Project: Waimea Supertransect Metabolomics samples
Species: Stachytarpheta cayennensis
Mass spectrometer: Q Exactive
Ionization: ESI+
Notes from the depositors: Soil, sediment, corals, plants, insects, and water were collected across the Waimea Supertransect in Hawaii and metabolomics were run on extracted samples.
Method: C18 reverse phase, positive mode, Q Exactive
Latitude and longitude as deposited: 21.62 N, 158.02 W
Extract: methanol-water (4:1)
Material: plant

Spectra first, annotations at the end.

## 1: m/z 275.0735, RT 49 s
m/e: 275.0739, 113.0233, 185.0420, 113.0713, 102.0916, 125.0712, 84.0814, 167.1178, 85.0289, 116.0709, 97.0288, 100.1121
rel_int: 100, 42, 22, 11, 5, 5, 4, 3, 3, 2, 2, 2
assignment: precursor, C5H5O3+, C6H10NaO5+ loss of C3H6O3, -, -, -, -, -, C4H5O2+, -, C5H5O2+, -
## 2: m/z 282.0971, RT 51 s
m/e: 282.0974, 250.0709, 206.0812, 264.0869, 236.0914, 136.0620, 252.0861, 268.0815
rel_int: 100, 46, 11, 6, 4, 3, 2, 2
assignment: precursor, C12H12NO5+ loss of CH4O, C11H12NO3+ loss of C2H4O3, C13H14NO5+ loss of H2O, C12H14NO4+ loss of CH2O2, -, -, C12H14NO6+ loss of CH2
## 3: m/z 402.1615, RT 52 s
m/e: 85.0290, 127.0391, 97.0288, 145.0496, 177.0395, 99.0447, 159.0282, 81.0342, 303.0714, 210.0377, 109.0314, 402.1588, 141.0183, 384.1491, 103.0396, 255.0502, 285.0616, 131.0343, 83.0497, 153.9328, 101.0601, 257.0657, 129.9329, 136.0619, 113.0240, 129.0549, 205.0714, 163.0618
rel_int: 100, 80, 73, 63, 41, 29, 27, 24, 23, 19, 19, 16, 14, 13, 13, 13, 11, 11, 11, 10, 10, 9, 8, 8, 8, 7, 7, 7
assignment: C4H5O2+, C6H7O3+, C5H5O2+, C6H9O4+, C6H9O6+, C5H7O2+, -, C5H5O+, C12H15O9+ loss of C2H13NO3, -, -, precursor, C6H5O4+, -, C4H7O3+, C11H11O7+, C12H13O8+, C5H7O4+, C5H7O+, -, C5H9O2+, C11H13O7+, -, -, C5H5O3+, C6H9O3+, C8H13O6+, -
## 4: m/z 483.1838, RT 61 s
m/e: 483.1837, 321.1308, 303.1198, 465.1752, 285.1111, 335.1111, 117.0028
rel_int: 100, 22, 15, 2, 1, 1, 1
assignment: precursor, C15H22NaO6+, -, C21H30NaO10+ loss of H2O, C15H18NaO4+, C15H20NaO7+, -
## 5: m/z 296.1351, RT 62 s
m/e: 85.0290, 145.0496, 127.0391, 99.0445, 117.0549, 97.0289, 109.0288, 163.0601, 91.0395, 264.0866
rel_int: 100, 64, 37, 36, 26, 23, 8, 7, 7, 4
assignment: C4H5O2+, C6H9O4+, C6H7O3+, C5H7O2+, C5H9O3+, C5H5O2+, C6H5O2+, C6H11O5+, C3H7O3+, -
## 6: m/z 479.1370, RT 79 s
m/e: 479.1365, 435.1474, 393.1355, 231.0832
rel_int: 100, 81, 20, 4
assignment: precursor, C16H28NaO12+ loss of CO2, -, -
## 7: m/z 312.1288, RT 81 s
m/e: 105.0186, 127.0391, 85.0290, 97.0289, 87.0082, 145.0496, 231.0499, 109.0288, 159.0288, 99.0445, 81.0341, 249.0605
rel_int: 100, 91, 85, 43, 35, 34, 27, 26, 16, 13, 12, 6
assignment: C3H5O4+, C6H7O3+, C4H5O2+, C5H5O2+, C3H3O3+, C6H9O4+, C9H11O7+ loss of C2H11NO2, C6H5O2+, C6H7O5+, C5H7O2+, C5H5O+, C9H13O8+ loss of C2H9NO
## 8: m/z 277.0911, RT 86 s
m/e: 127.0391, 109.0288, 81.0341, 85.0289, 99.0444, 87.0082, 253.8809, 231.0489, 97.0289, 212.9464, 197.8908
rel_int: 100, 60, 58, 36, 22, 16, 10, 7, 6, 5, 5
assignment: C6H7O3+, C6H5O2+, C5H5O+, C4H5O2+, C5H7O2+, C3H3O3+, -, -, C5H5O2+, -, -

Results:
1 (275.0735): Ion C9H16NaO8+, likely [M+Na]+ of C9H16O8; structure open. Confidence 0.96.
2 (282.0971): Ion formula probably C13H16NO6+.
3 (402.1615): Ion C14H28NO12+, likely [M+NH4]+ of C14H24O12; structure open. Likely class: Organooxygen compounds. Confidence 0.98.
4 (483.1838): Ion C21H32NaO11+, likely [M+Na]+ of C21H32O11; structure open.
5 (296.1351): Ion C11H22NO8+, likely [M+NH4]+ of C11H18O8; structure open. Confidence 0.99.
6 (479.1370): Ion C17H28NaO14+, likely [M+Na]+ of C17H28O14; structure open. This ion alone may not settle the call.
7 (312.1288): Ion C11H22NO9+, likely [M+NH4]+ of C11H18O9; structure open. Likely class: Organooxygen compounds.
Possible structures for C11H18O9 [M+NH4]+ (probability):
- CCOC1OC(COC(=O)CC(=O)O)C(O)C(O)C1O (in silico): 19%
- none of these: 81%
8 (277.0911): Composition C11H17O8+; not identified further.
